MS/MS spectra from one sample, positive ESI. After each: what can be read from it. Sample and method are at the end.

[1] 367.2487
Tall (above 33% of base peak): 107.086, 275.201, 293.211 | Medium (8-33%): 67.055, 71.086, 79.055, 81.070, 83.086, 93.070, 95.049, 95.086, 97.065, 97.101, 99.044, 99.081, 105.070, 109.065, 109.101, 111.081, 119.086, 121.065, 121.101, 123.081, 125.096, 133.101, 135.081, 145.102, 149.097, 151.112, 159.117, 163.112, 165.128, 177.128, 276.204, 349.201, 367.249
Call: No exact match. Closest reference: FA 18:2;O3 ([M+H-H2O]+ 311.2217), shifted by +56.0262 (+C3H4O). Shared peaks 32, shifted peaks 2. Ion formula C21H35O5+. The scaffold is a hypothesis. RT 177 s.
Annotated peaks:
- 367.249 precursor
- 293.211 C18H29O3+
- 275.201 C18H27O2+
- 177.128 C12H17O+
- 165.128 C11H17O+
- 163.112 C11H15O+
- 159.117 C12H15+
- 151.112 C10H15O+
- 149.097 C10H13O+
- 145.102 C11H13+
- 135.081 C9H11O+
- 133.101 C10H13+
- 119.086 C9H11+
- 111.081 C7H11O+
- 109.101 C8H13+
- 109.065 C7H9O+
- 107.086 C8H11+
- 105.070 C8H9+
- 97.101 C7H13+
- 97.065 C6H9O+
- 95.086 C7H11+
- 95.049 C6H7O+
- 93.070 C7H9+
- 83.086 C6H11+
- 81.070 C6H9+
- 79.055 C6H7+
- 67.055 C5H7+

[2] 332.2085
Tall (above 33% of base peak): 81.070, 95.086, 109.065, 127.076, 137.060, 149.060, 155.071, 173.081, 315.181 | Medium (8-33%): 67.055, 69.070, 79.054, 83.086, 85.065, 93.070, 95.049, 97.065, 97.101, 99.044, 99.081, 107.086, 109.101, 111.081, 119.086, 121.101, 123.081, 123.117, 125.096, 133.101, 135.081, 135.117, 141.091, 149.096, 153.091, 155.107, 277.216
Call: Ion C16H30NO6+, likely [M+NH4]+ of C16H26O6; structure open. RT 178 s.
Annotated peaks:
- 315.181 C16H27O6+
- 173.081 C8H13O4+
- 155.107 C9H15O2+
- 155.071 C8H11O3+
- 153.091 C9H13O2+
- 149.096 C10H13O+
- 149.060 C9H9O2+
- 141.091 C8H13O2+
- 137.060 C8H9O2+
- 135.117 C10H15+
- 135.081 C9H11O+
- 133.101 C10H13+
- 127.076 C7H11O2+
- 123.117 C9H15+
- 119.086 C9H11+
- 111.081 C7H11O+
- 109.101 C8H13+
- 109.065 C7H9O+
- 107.086 C8H11+
- 99.081 C6H11O+
- 99.044 C5H7O2+
- 97.101 C7H13+
- 97.065 C6H9O+
- 95.086 C7H11+
- 95.049 C6H7O+
- 93.070 C7H9+
- 85.065 C5H9O+
- 83.086 C6H11+
- 81.070 C6H9+
- 79.054 C6H7+
- 69.070 C5H9+
- 67.055 C5H7+

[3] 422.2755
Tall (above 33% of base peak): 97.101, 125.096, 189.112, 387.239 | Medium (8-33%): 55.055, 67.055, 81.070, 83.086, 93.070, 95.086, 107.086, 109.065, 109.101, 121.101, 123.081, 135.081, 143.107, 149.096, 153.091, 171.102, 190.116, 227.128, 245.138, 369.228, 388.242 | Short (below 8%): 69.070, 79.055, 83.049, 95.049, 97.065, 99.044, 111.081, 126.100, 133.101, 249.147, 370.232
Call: Ion C20H40NO8+, likely [M+NH4]+ of C20H36O8; structure open. RT 187 s.
Annotated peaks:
- 387.239 C20H35O7+
- 369.228 C20H33O6+
- 245.138 C12H21O5+
- 227.128 C12H19O4+
- 189.112 C9H17O4+
- 171.102 C9H15O3+
- 153.091 C9H13O2+
- 149.096 C10H13O+
- 143.107 C8H15O2+
- 135.081 C9H11O+
- 133.101 C10H13+
- 111.081 C7H11O+
- 109.101 C8H13+
- 109.065 C7H9O+
- 107.086 C8H11+
- 99.044 C5H7O2+
- 97.101 C7H13+
- 97.065 C6H9O+
- 95.086 C7H11+
- 95.049 C6H7O+
- 93.070 C7H9+
- 83.086 C6H11+
- 83.049 C5H7O+
- 81.070 C6H9+
- 79.055 C6H7+
- 69.070 C5H9+
- 67.055 C5H7+

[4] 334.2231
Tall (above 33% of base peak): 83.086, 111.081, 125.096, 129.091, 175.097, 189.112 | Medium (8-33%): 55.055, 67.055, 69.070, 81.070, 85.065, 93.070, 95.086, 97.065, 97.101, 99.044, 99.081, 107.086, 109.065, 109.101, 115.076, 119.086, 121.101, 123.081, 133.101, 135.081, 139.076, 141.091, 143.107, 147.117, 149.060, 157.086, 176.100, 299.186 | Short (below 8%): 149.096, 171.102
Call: Ion C16H32NO6+, likely [M+NH4]+ of C16H28O6; structure open. RT 187 s.
Annotated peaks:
- 299.186 C16H27O5+
- 189.112 C9H17O4+
- 175.097 C8H15O4+
- 171.102 C9H15O3+
- 157.086 C8H13O3+
- 149.096 C10H13O+
- 149.060 C9H9O2+
- 147.117 C11H15+
- 143.107 C8H15O2+
- 141.091 C8H13O2+
- 139.076 C8H11O2+
- 135.081 C9H11O+
- 133.101 C10H13+
- 129.091 C7H13O2+
- 119.086 C9H11+
- 115.076 C6H11O2+
- 111.081 C7H11O+
- 109.101 C8H13+
- 109.065 C7H9O+
- 107.086 C8H11+
- 99.081 C6H11O+
- 99.044 C5H7O2+
- 97.101 C7H13+
- 97.065 C6H9O+
- 95.086 C7H11+
- 93.070 C7H9+
- 85.065 C5H9O+
- 83.086 C6H11+
- 81.070 C6H9+
- 69.070 C5H9+
- 67.055 C5H7+
- 55.055 C4H7+

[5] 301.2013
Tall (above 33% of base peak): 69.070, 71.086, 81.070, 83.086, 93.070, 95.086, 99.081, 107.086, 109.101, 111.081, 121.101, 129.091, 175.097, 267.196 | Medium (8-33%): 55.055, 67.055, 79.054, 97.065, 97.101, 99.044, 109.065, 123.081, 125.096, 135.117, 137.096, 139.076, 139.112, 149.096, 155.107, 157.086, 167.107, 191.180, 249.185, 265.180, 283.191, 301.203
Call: Best ion formula, uncertain: C16H29O5+. RT 202 s.
Annotated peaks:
- 301.203 precursor
- 283.191 C16H27O4+
- 265.180 C16H25O3+
- 191.180 C14H23+
- 175.097 C8H15O4+
- 167.107 C10H15O2+
- 157.086 C8H13O3+
- 155.107 C9H15O2+
- 149.096 C10H13O+
- 139.112 C9H15O+
- 139.076 C8H11O2+
- 137.096 C9H13O+
- 135.117 C10H15+
- 129.091 C7H13O2+
- 111.081 C7H11O+
- 109.101 C8H13+
- 109.065 C7H9O+
- 107.086 C8H11+
- 99.081 C6H11O+
- 99.044 C5H7O2+
- 97.101 C7H13+
- 97.065 C6H9O+
- 95.086 C7H11+
- 93.070 C7H9+
- 83.086 C6H11+
- 81.070 C6H9+
- 79.054 C6H7+
- 71.086 C5H11+
- 69.070 C5H9+
- 67.055 C5H7+
- 55.055 C4H7+

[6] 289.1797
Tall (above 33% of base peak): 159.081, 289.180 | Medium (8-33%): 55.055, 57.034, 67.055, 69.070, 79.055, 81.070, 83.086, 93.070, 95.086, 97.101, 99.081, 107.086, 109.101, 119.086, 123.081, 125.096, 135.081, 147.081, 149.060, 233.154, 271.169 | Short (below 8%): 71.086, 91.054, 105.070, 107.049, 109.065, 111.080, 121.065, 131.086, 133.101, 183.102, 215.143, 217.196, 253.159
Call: The ion is C18H25O3+. RT 203 s.
Annotated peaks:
- 289.180 precursor
- 271.169 C18H23O2+
- 253.159 C18H21O+
- 233.154 C15H21O2+
- 217.196 C16H25+
- 215.143 C15H19O+
- 183.102 C10H15O3+
- 159.081 C11H11O+
- 149.060 C9H9O2+
- 147.081 C10H11O+
- 135.081 C9H11O+
- 133.101 C10H13+
- 131.086 C10H11+
- 121.065 C8H9O+
- 119.086 C9H11+
- 111.080 C7H11O+
- 109.101 C8H13+
- 109.065 C7H9O+
- 107.086 C8H11+
- 107.049 C7H7O+
- 105.070 C8H9+
- 99.081 C6H11O+
- 97.101 C7H13+
- 95.086 C7H11+
- 93.070 C7H9+
- 91.054 C7H7+
- 83.086 C6H11+
- 81.070 C6H9+
- 79.055 C6H7+
- 71.086 C5H11+
- 69.070 C5H9+
- 67.055 C5H7+
- 57.034 C3H5O+
- 55.055 C4H7+

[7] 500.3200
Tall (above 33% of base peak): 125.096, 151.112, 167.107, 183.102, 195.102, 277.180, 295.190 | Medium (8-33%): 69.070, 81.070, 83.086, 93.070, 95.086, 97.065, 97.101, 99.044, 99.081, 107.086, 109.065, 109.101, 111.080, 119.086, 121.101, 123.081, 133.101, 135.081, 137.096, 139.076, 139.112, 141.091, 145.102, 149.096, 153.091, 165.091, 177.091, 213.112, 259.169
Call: Ion C26H46NO8+, likely [M+NH4]+ of C26H42O8; structure open. RT 215 s.
Annotated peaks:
- 295.190 C17H27O4+
- 277.180 C17H25O3+
- 259.169 C17H23O2+
- 213.112 C11H17O4+
- 195.102 C11H15O3+
- 183.102 C10H15O3+
- 177.091 C11H13O2+
- 167.107 C10H15O2+
- 165.091 C10H13O2+
- 153.091 C9H13O2+
- 151.112 C10H15O+
- 149.096 C10H13O+
- 145.102 C11H13+
- 141.091 C8H13O2+
- 139.112 C9H15O+
- 139.076 C8H11O2+
- 137.096 C9H13O+
- 135.081 C9H11O+
- 133.101 C10H13+
- 119.086 C9H11+
- 111.080 C7H11O+
- 109.101 C8H13+
- 109.065 C7H9O+
- 107.086 C8H11+
- 99.081 C6H11O+
- 99.044 C5H7O2+
- 97.101 C7H13+
- 97.065 C6H9O+
- 95.086 C7H11+
- 93.070 C7H9+
- 83.086 C6H11+
- 81.070 C6H9+
- 69.070 C5H9+

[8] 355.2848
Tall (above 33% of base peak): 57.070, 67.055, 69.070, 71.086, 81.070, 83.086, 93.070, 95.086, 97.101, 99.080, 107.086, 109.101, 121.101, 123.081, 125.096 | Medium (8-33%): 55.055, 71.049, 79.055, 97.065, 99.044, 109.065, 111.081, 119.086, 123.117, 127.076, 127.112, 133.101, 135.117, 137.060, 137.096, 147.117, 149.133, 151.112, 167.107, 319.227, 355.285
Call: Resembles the [M+H]+ spectrum of FA 18:2;O (m/z 297.2424); the precursor differs by +C3H6O. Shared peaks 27, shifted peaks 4. So [M+H]+ of C21H38O4. The scaffold is a hypothesis. RT 216 s.
Annotated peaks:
- 355.285 precursor
- 151.112 C10H15O+
- 149.133 C11H17+
- 147.117 C11H15+
- 137.096 C9H13O+
- 135.117 C10H15+
- 133.101 C10H13+
- 127.112 C8H15O+
- 127.076 C7H11O2+
- 123.117 C9H15+
- 119.086 C9H11+
- 111.081 C7H11O+
- 109.101 C8H13+
- 107.086 C8H11+
- 99.080 C6H11O+
- 97.101 C7H13+
- 97.065 C6H9O+
- 95.086 C7H11+
- 93.070 C7H9+
- 83.086 C6H11+
- 81.070 C6H9+
- 79.055 C6H7+
- 71.086 C5H11+
- 71.049 C4H7O+
- 69.070 C5H9+
- 67.055 C5H7+
- 57.070 C4H9+
- 55.055 C4H7+

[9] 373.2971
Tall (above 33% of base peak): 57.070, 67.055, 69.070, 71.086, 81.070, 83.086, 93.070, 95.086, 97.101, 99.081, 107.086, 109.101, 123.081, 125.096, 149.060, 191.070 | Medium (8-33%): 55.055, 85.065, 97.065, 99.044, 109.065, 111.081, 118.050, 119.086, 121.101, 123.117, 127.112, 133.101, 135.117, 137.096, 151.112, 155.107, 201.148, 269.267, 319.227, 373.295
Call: The ion is C21H41O5+. This ion alone may not settle the call. RT 216 s.
Annotated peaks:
- 373.295 precursor
- 201.148 C11H21O3+
- 155.107 C9H15O2+
- 151.112 C10H15O+
- 149.060 C9H9O2+
- 137.096 C9H13O+
- 135.117 C10H15+
- 133.101 C10H13+
- 127.112 C8H15O+
- 123.117 C9H15+
- 119.086 C9H11+
- 111.081 C7H11O+
- 109.101 C8H13+
- 109.065 C7H9O+
- 107.086 C8H11+
- 99.081 C6H11O+
- 99.044 C5H7O2+
- 97.101 C7H13+
- 97.065 C6H9O+
- 95.086 C7H11+
- 93.070 C7H9+
- 85.065 C5H9O+
- 83.086 C6H11+
- 81.070 C6H9+
- 71.086 C5H11+
- 69.070 C5H9+
- 67.055 C5H7+
- 57.070 C4H9+
- 55.055 C4H7+

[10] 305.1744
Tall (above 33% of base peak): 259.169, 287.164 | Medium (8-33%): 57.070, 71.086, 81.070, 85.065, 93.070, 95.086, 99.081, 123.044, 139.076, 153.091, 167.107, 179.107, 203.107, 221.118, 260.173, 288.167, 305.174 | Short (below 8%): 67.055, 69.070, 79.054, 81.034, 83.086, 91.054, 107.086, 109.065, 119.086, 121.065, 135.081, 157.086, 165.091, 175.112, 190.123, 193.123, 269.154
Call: The ion is C18H25O4+. RT 220 s.
Annotated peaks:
- 305.174 precursor
- 287.164 C18H23O3+
- 269.154 C18H21O2+
- 259.169 C17H23O2+
- 221.118 C13H17O3+
- 203.107 C13H15O2+
- 193.123 C12H17O2+
- 179.107 C11H15O2+
- 175.112 C12H15O+
- 167.107 C10H15O2+
- 165.091 C10H13O2+
- 157.086 C8H13O3+
- 153.091 C9H13O2+
- 139.076 C8H11O2+
- 135.081 C9H11O+
- 123.044 C7H7O2+
- 121.065 C8H9O+
- 119.086 C9H11+
- 109.065 C7H9O+
- 107.086 C8H11+
- 99.081 C6H11O+
- 95.086 C7H11+
- 93.070 C7H9+
- 91.054 C7H7+
- 85.065 C5H9O+
- 83.086 C6H11+
- 81.070 C6H9+
- 81.034 C5H5O+
- 79.054 C6H7+
- 71.086 C5H11+
- 69.070 C5H9+
- 67.055 C5H7+
- 57.070 C4H9+

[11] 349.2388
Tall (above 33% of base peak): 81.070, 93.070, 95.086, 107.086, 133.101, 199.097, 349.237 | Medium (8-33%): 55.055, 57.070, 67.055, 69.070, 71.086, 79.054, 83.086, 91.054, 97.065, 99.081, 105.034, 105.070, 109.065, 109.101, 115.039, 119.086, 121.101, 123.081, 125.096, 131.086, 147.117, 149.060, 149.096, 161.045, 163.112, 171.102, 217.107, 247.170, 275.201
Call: The ion is C21H33O4+. RT 225 s.
Annotated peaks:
- 349.237 precursor
- 275.201 C18H27O2+
- 247.170 C16H23O2+
- 199.097 C10H15O4+
- 171.102 C9H15O3+
- 163.112 C11H15O+
- 149.096 C10H13O+
- 149.060 C9H9O2+
- 147.117 C11H15+
- 133.101 C10H13+
- 131.086 C10H11+
- 119.086 C9H11+
- 115.039 C5H7O3+
- 109.101 C8H13+
- 109.065 C7H9O+
- 107.086 C8H11+
- 105.070 C8H9+
- 105.034 C7H5O+
- 99.081 C6H11O+
- 97.065 C6H9O+
- 95.086 C7H11+
- 93.070 C7H9+
- 91.054 C7H7+
- 83.086 C6H11+
- 81.070 C6H9+
- 79.054 C6H7+
- 71.086 C5H11+
- 69.070 C5H9+
- 67.055 C5H7+
- 57.070 C4H9+
- 55.055 C4H7+

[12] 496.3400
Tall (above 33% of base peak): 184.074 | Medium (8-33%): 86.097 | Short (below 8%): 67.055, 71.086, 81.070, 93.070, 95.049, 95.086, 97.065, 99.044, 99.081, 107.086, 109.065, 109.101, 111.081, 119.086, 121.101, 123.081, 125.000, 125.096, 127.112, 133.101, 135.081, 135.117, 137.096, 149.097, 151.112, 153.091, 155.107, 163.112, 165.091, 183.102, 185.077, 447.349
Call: The ion is C24H51NO7P+. Class: Glycerophospholipids. RT 238 s.
Annotated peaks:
- 184.074 C5H15NO4P+
- 151.112 C10H15O+
- 149.097 C10H13O+
- 127.112 C8H15O+
- 125.000 C2H6O4P+
- 119.086 C9H11+
- 109.101 C8H13+
- 107.086 C8H11+
- 99.081 C6H11O+
- 99.044 C5H7O2+
- 97.065 C6H9O+
- 95.086 C7H11+
- 93.070 C7H9+
- 86.097 C5H12N+
- 81.070 C6H9+

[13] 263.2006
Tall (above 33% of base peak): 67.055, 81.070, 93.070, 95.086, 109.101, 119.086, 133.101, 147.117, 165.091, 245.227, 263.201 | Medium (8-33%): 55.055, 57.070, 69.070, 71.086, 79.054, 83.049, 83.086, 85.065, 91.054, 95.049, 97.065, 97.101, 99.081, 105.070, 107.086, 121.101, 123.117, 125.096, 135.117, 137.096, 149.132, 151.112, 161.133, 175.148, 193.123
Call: The ion is C17H27O2+. RT 242 s.
Annotated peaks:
- 263.201 precursor
- 193.123 C12H17O2+
- 175.148 C13H19+
- 165.091 C10H13O2+
- 161.133 C12H17+
- 151.112 C10H15O+
- 149.132 C11H17+
- 147.117 C11H15+
- 137.096 C9H13O+
- 135.117 C10H15+
- 133.101 C10H13+
- 123.117 C9H15+
- 119.086 C9H11+
- 109.101 C8H13+
- 107.086 C8H11+
- 105.070 C8H9+
- 99.081 C6H11O+
- 97.101 C7H13+
- 97.065 C6H9O+
- 95.086 C7H11+
- 95.049 C6H7O+
- 93.070 C7H9+
- 91.054 C7H7+
- 85.065 C5H9O+
- 83.086 C6H11+
- 83.049 C5H7O+
- 81.070 C6H9+
- 79.054 C6H7+
- 71.086 C5H11+
- 69.070 C5H9+
- 67.055 C5H7+
- 57.070 C4H9+
- 55.055 C4H7+

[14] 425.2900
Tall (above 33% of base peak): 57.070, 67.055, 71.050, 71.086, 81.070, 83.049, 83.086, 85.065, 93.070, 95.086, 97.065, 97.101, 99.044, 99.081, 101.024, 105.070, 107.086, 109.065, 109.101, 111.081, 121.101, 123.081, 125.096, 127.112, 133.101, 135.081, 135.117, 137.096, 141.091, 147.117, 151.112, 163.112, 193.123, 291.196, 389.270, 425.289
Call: The ion is C24H41O6+. RT 243 s.
Annotated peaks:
- 425.289 precursor
- 389.270 C24H37O4+
- 291.196 C18H27O3+
- 193.123 C12H17O2+
- 163.112 C11H15O+
- 151.112 C10H15O+
- 147.117 C11H15+
- 141.091 C8H13O2+
- 137.096 C9H13O+
- 135.117 C10H15+
- 135.081 C9H11O+
- 133.101 C10H13+
- 127.112 C8H15O+
- 111.081 C7H11O+
- 109.101 C8H13+
- 109.065 C7H9O+
- 107.086 C8H11+
- 105.070 C8H9+
- 101.024 C4H5O3+
- 99.081 C6H11O+
- 99.044 C5H7O2+
- 97.101 C7H13+
- 97.065 C6H9O+
- 95.086 C7H11+
- 93.070 C7H9+
- 85.065 C5H9O+
- 83.086 C6H11+
- 83.049 C5H7O+
- 81.070 C6H9+
- 71.086 C5H11+
- 71.050 C4H7O+
- 67.055 C5H7+
- 57.070 C4H9+

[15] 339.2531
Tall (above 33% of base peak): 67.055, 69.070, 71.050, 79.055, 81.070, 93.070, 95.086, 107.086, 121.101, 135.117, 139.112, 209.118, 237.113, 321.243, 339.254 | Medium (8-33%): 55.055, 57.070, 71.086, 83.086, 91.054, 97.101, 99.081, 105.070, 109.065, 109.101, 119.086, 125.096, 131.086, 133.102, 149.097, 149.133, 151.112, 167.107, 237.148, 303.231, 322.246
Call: Ion C20H35O4+, likely [M+H]+ of C20H34O4; structure open. RT 248 s.
Annotated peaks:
- 339.254 precursor
- 321.243 C20H33O3+
- 303.231 C20H31O2+
- 237.148 C14H21O3+
- 209.118 C12H17O3+
- 167.107 C10H15O2+
- 151.112 C10H15O+
- 149.133 C11H17+
- 149.097 C10H13O+
- 139.112 C9H15O+
- 135.117 C10H15+
- 133.102 C10H13+
- 131.086 C10H11+
- 119.086 C9H11+
- 109.101 C8H13+
- 109.065 C7H9O+
- 107.086 C8H11+
- 105.070 C8H9+
- 99.081 C6H11O+
- 97.101 C7H13+
- 95.086 C7H11+
- 93.070 C7H9+
- 91.054 C7H7+
- 83.086 C6H11+
- 81.070 C6H9+
- 79.055 C6H7+
- 71.086 C5H11+
- 71.050 C4H7O+
- 69.070 C5H9+
- 67.055 C5H7+
- 57.070 C4H9+
- 55.055 C4H7+

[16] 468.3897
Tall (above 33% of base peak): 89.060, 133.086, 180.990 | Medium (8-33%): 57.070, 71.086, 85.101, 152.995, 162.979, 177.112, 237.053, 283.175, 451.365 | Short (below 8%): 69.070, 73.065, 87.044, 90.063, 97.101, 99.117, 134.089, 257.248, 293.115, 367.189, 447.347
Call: Ion C24H54NO7+, likely [M+NH4]+ of C24H50O7; structure open. Class: Organooxygen compounds. RT 276 s.
Possible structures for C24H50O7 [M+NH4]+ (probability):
- Hexaethylene glycol monododecyl ether, CCCCCCCCCCCCOCCOCCOCCOCCOCCOCCO (44%)
- not listed (56%)
Annotated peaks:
- 451.365 C24H51O7+
- 283.175 C12H27O7+
- 257.248 C16H33O2+
- 97.101 C7H13+
- 85.101 C6H13+
- 73.065 C4H9O+
- 71.086 C5H11+
- 57.070 C4H9+

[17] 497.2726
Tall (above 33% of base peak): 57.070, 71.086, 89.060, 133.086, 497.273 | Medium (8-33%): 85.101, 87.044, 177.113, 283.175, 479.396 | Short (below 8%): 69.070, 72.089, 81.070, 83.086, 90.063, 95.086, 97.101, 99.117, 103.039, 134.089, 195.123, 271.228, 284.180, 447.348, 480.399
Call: Ion C24H42NaO9+, likely [M+Na]+ of C24H42O9; structure open. RT 286 s.
Annotated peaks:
- 497.273 precursor
- 283.175 C12H27O7+
- 177.113 C8H17O4+
- 133.086 C6H13O3+
- 103.039 C4H7O3+
- 97.101 C7H13+
- 89.060 C4H9O2+
- 87.044 C4H7O2+
- 85.101 C6H13+
- 83.086 C6H11+
- 71.086 C5H11+
- 69.070 C5H9+
- 57.070 C4H9+

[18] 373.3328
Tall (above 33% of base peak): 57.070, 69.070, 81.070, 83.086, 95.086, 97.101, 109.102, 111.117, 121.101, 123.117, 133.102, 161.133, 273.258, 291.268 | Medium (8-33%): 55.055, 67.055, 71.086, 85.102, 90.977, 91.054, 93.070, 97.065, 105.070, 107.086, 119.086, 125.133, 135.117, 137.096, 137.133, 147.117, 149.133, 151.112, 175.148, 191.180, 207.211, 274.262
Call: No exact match. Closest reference: MG 24:1 ([M+H]+ 441.3938), shifted by -68.0626 (-C5H8). (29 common, 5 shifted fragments) Ion C22H45O4+, neutral C22H44O4. The formula is firmer than the structure. RT 295 s.
Annotated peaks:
- 191.180 C14H23+
- 175.148 C13H19+
- 161.133 C12H17+
- 149.133 C11H17+
- 147.117 C11H15+
- 137.133 C10H17+
- 135.117 C10H15+
- 133.102 C10H13+
- 123.117 C9H15+
- 119.086 C9H11+
- 111.117 C8H15+
- 109.102 C8H13+
- 107.086 C8H11+
- 105.070 C8H9+
- 97.101 C7H13+
- 97.065 C6H9O+
- 95.086 C7H11+
- 93.070 C7H9+
- 91.054 C7H7+
- 85.102 C6H13+
- 83.086 C6H11+
- 81.070 C6H9+
- 71.086 C5H11+
- 69.070 C5H9+
- 67.055 C5H7+
- 57.070 C4H9+
- 55.055 C4H7+

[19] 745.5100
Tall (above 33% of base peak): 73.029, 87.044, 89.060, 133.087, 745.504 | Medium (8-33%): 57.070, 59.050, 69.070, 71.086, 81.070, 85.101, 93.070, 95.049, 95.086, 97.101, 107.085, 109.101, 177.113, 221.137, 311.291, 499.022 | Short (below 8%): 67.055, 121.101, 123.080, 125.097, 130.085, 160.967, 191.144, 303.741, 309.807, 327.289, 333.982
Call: Ion C38H74NaO12+, likely [M+Na]+ of C38H74O12; structure open. This ion alone may not settle the call. RT 313 s.
Annotated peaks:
- 745.504 precursor
- 327.289 C20H39O3+
- 221.137 C10H21O5+
- 191.144 C13H19O+
- 177.113 C8H17O4+
- 133.087 C6H13O3+
- 109.101 C8H13+
- 107.085 C8H11+
- 97.101 C7H13+
- 95.086 C7H11+
- 95.049 C6H7O+
- 93.070 C7H9+
- 89.060 C4H9O2+
- 87.044 C4H7O2+
- 85.101 C6H13+
- 81.070 C6H9+
- 73.029 C3H5O2+
- 71.086 C5H11+
- 69.070 C5H9+
- 67.055 C5H7+
- 59.050 C3H7O+
- 57.070 C4H9+

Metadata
Species: Homo sapiens
Mass spectrometer: Q Exactive
Sample: time: day 1; method: C18 reverse phase, positive ESI, Q Exactive; extract: ethanol-water (9:1); material: arm skin swab
